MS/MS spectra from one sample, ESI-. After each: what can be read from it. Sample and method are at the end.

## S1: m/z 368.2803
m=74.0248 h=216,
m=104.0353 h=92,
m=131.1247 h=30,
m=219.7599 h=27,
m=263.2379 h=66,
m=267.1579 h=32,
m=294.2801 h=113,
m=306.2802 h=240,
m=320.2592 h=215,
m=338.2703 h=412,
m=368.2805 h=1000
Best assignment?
Likely formula C21H39NO4 ([M-H]-, ion C21H38NO4-).
Annotated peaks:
368.2805: C21H38NO4- (precursor)
338.2703: C20H36NO3- loss of CH2O
320.2592: C20H34NO2- loss of CH4O2
306.2802: C20H36NO- loss of CH2O3
294.2801: C19H36NO- loss of C2H2O3
263.2379: C18H31O-
104.0353: C3H6NO3-
74.0248: C2H4NO2-

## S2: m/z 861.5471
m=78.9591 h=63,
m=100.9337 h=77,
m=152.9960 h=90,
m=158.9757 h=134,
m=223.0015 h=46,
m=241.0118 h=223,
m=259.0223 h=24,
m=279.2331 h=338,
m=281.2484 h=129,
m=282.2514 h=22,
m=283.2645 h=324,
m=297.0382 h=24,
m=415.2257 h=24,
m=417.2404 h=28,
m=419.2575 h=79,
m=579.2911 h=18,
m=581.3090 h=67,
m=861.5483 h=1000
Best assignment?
Lipid: PI 36:2 (C45H83O13P, [M-H]-).
Annotated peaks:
861.5483: C45H82O13P- (precursor)
581.3090: C27H50O11P-
419.2575: C21H40O6P-
417.2404: C21H38O6P-
415.2257: C21H36O6P-
297.0382: C9H14O9P-
283.2645: C18H35O2-
281.2484: C18H33O2-
279.2331: C18H31O2-
259.0223: C6H12O9P-
241.0118: C6H10O8P-
223.0015: C6H8O7P-
152.9960: C3H6O5P-
78.9591: O3P-

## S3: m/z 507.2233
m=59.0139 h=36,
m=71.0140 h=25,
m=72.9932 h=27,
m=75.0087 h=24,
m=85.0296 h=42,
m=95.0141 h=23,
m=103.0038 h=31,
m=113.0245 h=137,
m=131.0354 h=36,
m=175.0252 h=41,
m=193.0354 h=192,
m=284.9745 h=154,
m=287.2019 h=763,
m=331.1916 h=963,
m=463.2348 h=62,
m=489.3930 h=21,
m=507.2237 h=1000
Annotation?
Likely formula C26H36O10 ([M-H]-, ion C26H35O10-).
Annotated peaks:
507.2237: C26H35O10- (precursor)
463.2348: C25H35O8- loss of CO2
331.1916: C20H27O4-
287.2019: C19H27O2-
193.0354: C6H9O7-
175.0252: C6H7O6-
113.0245: C5H5O3-
85.0296: C4H5O2-

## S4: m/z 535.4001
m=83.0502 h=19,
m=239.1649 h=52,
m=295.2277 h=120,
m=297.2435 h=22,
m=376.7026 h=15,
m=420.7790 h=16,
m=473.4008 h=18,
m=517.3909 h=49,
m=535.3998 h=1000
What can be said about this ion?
Ion formula C32H55O6-; adduct and structure open.
Annotated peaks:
535.3998: C32H55O6- (precursor)
517.3909: C32H53O5- loss of H2O
473.4008: C31H53O3- loss of CH2O3
297.2435: C18H33O3-
295.2277: C18H31O3-
239.1649: C14H23O3-
83.0502: C5H7O-

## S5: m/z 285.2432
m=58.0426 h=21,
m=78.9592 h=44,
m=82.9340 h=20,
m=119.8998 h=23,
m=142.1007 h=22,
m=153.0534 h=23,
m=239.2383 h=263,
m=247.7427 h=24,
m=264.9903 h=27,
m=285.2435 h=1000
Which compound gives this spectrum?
Ion formula C17H33O3-; adduct and structure open.
Annotated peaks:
285.2435: C17H33O3- (precursor)
239.2383: C16H31O- loss of CH2O2
